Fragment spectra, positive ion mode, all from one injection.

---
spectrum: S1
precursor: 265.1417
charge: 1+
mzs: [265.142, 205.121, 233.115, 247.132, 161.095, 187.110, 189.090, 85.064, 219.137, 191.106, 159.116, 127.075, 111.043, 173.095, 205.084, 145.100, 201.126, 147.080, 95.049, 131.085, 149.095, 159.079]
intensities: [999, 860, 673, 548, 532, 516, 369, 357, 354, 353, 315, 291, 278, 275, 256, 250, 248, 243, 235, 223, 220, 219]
ann: ["precursor", "C13H17O2+ loss of C2H4O2", "C14H17O3+ loss of CH4O", "C15H19O3+ loss of H2O", "C11H13O+", "C13H15O+ loss of C2H6O3", "C12H13O2+ loss of C3H8O2", "C5H9O+", "C14H19O2+ loss of CH2O2", "C12H15O2+ loss of C3H6O2", "C12H15+", "C7H11O2+", "C6H7O2+", "C12H13O+ loss of C3H8O3", "C12H13O3+ loss of C3H8O", "C11H13+", "C14H17O+ loss of CH2O2 + H2O", "C10H11O+", "C6H7O+", "C10H11+", "C10H13O+", "C11H11O+"]
Assignment: Composition C15H21O4+; not identified further. tR 5.8 min.

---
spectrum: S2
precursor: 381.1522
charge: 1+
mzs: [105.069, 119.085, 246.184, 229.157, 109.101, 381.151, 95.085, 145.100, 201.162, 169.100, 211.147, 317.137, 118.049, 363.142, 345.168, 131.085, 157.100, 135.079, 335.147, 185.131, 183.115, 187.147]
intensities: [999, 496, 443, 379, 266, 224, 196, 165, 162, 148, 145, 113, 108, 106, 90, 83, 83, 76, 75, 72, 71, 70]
ann: ["C8H9+", "C9H11+", null, "C16H21O+", "C8H13+", "precursor", "C7H11+", "C11H13+", "C15H21+", "C13H13+", "C16H19+", "C18H21O5+ loss of CH2O2 + H2O", null, "C19H23O7+ loss of H2O", null, "C10H11+", "C12H13+", "C9H11O+", "C18H23O6+ loss of CH2O2", "C14H17+", "C14H15+", "C14H19+"]
Assignment: C19H25O8+; most likely C19H24O8 as [M+H]+. No structure assigned. tR 5.1 min.

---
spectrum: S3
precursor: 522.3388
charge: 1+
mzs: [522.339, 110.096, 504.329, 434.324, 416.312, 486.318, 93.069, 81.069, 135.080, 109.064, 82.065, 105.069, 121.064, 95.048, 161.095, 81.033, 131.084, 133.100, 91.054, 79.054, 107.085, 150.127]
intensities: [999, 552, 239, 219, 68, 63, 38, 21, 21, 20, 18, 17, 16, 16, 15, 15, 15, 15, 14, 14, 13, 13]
ann: ["precursor", "C7H12N+", "C29H46NO6+ loss of H2O", "C26H44NO4+ loss of C3H4O3", "C26H42NO3+", "C29H44NO5+ loss of 2 H2O", "C7H9+", null, null, null, null, null, null, null, null, null, null, null, null, null, null, null]
Assignment: Composition C29H48NO7+; not identified further. tR 5.8 min.

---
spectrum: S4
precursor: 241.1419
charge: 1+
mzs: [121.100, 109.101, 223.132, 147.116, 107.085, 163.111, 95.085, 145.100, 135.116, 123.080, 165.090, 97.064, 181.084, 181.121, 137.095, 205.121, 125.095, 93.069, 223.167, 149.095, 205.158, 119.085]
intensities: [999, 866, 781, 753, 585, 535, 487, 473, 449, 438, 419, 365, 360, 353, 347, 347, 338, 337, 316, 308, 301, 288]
ann: ["C9H13+", "C8H13+", "C13H19O3+ loss of H2O", "C11H15+ loss of C2H6O4", "C8H11+", "C11H15O+ loss of C2H6O3", "C7H11+", "C11H13+ loss of C2H8O4", "C10H15+", "C8H11O+", "C10H13O2+ loss of C3H8O2", "C6H9O+", "C10H13O3+ loss of C3H8O", "C11H17O2+ loss of C2H4O2", "C9H13O+", "C13H17O2+ loss of 2 H2O", "C8H13O+", "C7H9+", null, "C10H13O+ loss of C3H8O3", null, "C9H11+"]
Assignment: Composition C13H21O4+; not identified further. tR 5.8 min.

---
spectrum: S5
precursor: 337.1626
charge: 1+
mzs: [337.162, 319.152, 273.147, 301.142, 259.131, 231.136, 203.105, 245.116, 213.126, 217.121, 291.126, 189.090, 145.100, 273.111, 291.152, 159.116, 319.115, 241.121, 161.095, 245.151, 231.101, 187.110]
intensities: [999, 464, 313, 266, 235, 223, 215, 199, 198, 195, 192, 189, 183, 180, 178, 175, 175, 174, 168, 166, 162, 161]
ann: ["precursor", "C18H23O5+ loss of H2O", "C17H21O3+ loss of CH2O2 + H2O", "C18H21O4+ loss of 2 H2O", "C16H19O3+ loss of C2H6O3", "C15H19O2+", "C13H15O2+", "C15H17O3+ loss of C3H8O3", "C15H17O+", "C14H17O2+", null, "C12H13O2+", "C11H13+", "C16H17O4+ loss of C2H8O2", null, "C12H15+", null, "C16H17O2+ loss of C2H8O4", "C11H13O+", "C16H21O2+ loss of C2H4O4", "C14H15O3+", "C13H15O+"]
Assignment: C18H25O6+; most likely C18H24O6 as [M+H]+. No structure assigned. tR 5.5 min.

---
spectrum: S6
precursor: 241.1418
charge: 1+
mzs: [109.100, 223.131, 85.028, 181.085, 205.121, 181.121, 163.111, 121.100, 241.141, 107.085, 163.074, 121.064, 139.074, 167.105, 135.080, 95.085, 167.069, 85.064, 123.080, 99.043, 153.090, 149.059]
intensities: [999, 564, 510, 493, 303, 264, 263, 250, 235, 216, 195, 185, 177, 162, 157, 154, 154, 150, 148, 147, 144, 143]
ann: ["C8H13+", "C13H19O3+ loss of H2O", "C4H5O2+", "C10H13O3+ loss of C3H8O", "C13H17O2+ loss of 2 H2O", "C11H17O2+ loss of C2H4O2", "C11H15O+ loss of C2H6O3", "C9H13+", "precursor", "C8H11+", "C10H11O2+ loss of C3H10O2", "C8H9O+", "C8H11O2+", "C10H15O2+ loss of C3H6O2", "C9H11O+", "C7H11+", "C9H11O3+ loss of C4H10O", "C5H9O+", "C8H11O+", "C5H7O2+", "C9H13O2+ loss of C4H8O2", null]
Assignment: C13H21O4+; most likely C13H20O4 as [M+H]+. No structure assigned. tR 5.7 min.

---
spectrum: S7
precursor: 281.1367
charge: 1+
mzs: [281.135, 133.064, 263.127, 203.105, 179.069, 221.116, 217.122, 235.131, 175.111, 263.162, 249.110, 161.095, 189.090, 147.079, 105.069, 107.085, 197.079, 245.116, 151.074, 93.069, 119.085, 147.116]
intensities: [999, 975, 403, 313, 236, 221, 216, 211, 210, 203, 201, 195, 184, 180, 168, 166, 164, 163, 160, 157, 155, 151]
ann: ["precursor", "C9H9O+", "C15H19O4+ loss of H2O", "C13H15O2+ loss of C2H6O3", "C10H11O3+", "C13H17O3+ loss of C2H4O2", "C14H17O2+ loss of CH2O2 + H2O", "C14H19O3+ loss of CH2O2", "C12H15O+", null, "C14H17O4+ loss of CH4O", "C11H13O+", "C12H13O2+ loss of C3H8O3", "C10H11O+", "C8H9+", "C8H11+", "C10H13O4+ loss of C5H8O", "C15H17O3+ loss of 2 H2O", "C9H11O2+", "C7H9+", "C9H11+", "C11H15+"]
Assignment: C15H21O5+; most likely C15H20O5 as [M+H]+. No structure assigned. tR 5.4 min.

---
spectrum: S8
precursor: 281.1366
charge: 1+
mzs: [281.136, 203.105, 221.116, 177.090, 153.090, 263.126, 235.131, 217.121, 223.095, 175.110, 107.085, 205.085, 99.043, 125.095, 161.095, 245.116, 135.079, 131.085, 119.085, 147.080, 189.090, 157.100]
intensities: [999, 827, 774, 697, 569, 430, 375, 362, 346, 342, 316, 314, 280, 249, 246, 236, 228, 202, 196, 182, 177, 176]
ann: ["precursor", "C13H15O2+ loss of C2H6O3", "C13H17O3+ loss of C2H4O2", "C11H13O2+", "C9H13O2+", "C15H19O4+ loss of H2O", "C14H19O3+ loss of CH2O2", "C14H17O2+ loss of CH2O2 + H2O", "C12H15O4+ loss of C3H6O", "C12H15O+", "C8H11+", "C12H13O3+ loss of C3H8O2", "C5H7O2+", "C8H13O+", "C11H13O+", "C15H17O3+ loss of 2 H2O", "C9H11O+", "C10H11+", "C9H11+", "C10H11O+", "C12H13O2+ loss of C3H8O3", "C12H13+"]
Assignment: C15H21O5+; most likely C15H20O5 as [M+H]+. No structure assigned. tR 5.7 min.

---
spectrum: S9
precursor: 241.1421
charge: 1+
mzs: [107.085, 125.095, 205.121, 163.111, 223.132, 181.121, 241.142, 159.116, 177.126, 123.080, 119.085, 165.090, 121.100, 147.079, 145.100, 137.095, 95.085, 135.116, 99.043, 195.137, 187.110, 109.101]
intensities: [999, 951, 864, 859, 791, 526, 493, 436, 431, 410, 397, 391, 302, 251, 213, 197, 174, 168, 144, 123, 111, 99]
ann: ["C8H11+", "C8H13O+", "C13H17O2+ loss of 2 H2O", "C11H15O+ loss of C2H6O3", "C13H19O3+ loss of H2O", "C11H17O2+ loss of C2H4O2", "precursor", "C12H15+ loss of CH6O4", "C12H17O+ loss of CH2O2 + H2O", "C8H11O+", "C9H11+", "C10H13O2+ loss of C3H8O2", "C9H13+", "C10H11O+ loss of C3H10O3", "C11H13+ loss of C2H8O4", "C9H13O+", "C7H11+", "C10H15+", "C5H7O2+", "C12H19O2+ loss of CH2O2", "C13H15O+ loss of 3 H2O", "C8H13+"]
Assignment: C13H21O4+; most likely C13H20O4 as [M+H]+. No structure assigned. tR 5.3 min.

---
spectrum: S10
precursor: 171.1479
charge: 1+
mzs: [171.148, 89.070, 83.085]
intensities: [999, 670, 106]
ann: ["precursor", "C3H9N2O+ loss of C6H10", "C6H11+ loss of C3H8N2O"]
Assignment: C9H19N2O+; most likely C9H18N2O as [M+H]+. No structure assigned. tR 5.3 min.
Chance of each structure for C9H18N2O [M+H]+: 2-amino-N-cyclohexylpropanamide, CC(N)C(=O)NC1CCCCC1: 0.08 | 2-(methylamino)-N-(1-methylcyclopentyl)acetamide, CNCC(=O)NC1(C)CCCC1: 0.04 | 1-Cyclohexyl-3-ethylurea, CCNC(=O)NC1CCCCC1: 0.04 | not listed: 0.84

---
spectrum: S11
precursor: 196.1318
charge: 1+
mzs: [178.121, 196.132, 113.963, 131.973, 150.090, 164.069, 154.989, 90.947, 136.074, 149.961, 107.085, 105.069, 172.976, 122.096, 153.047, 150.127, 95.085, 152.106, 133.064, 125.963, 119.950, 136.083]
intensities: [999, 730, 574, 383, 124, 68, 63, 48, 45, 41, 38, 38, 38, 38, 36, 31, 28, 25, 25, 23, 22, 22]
ann: ["C11H16NO+ loss of H2O", "precursor", null, null, "C9H12NO+ loss of C2H6O", null, null, null, "C8H10NO+ loss of C3H8O", null, null, null, null, null, null, null, null, null, null, null, null, null]
Assignment: Composition C11H18NO2+; not identified further. tR 5.7 min.

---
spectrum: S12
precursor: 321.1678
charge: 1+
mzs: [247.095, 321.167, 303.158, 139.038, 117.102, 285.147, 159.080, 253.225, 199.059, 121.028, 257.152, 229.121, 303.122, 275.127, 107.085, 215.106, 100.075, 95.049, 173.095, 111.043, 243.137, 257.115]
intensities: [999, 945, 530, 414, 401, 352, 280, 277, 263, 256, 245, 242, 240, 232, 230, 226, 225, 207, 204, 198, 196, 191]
ann: ["C14H15O4+ loss of C4H10O", "precursor", "C18H23O4+ loss of H2O", "C7H7O3+", null, "C18H21O3+ loss of 2 H2O", "C11H11O+", null, "C9H11O5+", "C7H5O2+", "C17H21O2+ loss of CH2O2 + H2O", "C15H17O2+ loss of C3H8O3", null, "C16H19O4+ loss of C2H6O", "C8H11+", "C14H15O2+", null, "C6H7O+", "C12H13O+", "C6H7O2+", "C16H19O2+ loss of C2H6O3", "C16H17O3+ loss of C2H8O2"]
Assignment: C18H25O5+; most likely C18H24O5 as [M+H]+. No structure assigned. tR 5.5 min.

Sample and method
Source given for the study: environmental samples
Instrument: Q Exactive
Preparation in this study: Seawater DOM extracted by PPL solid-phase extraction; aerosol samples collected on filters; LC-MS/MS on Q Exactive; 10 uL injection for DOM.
Sample: extract: PPL solid-phase extraction; material: seawater dissolved organic matter; bloom: 3; setting: BEAST 2018 mesocosm experiment
Data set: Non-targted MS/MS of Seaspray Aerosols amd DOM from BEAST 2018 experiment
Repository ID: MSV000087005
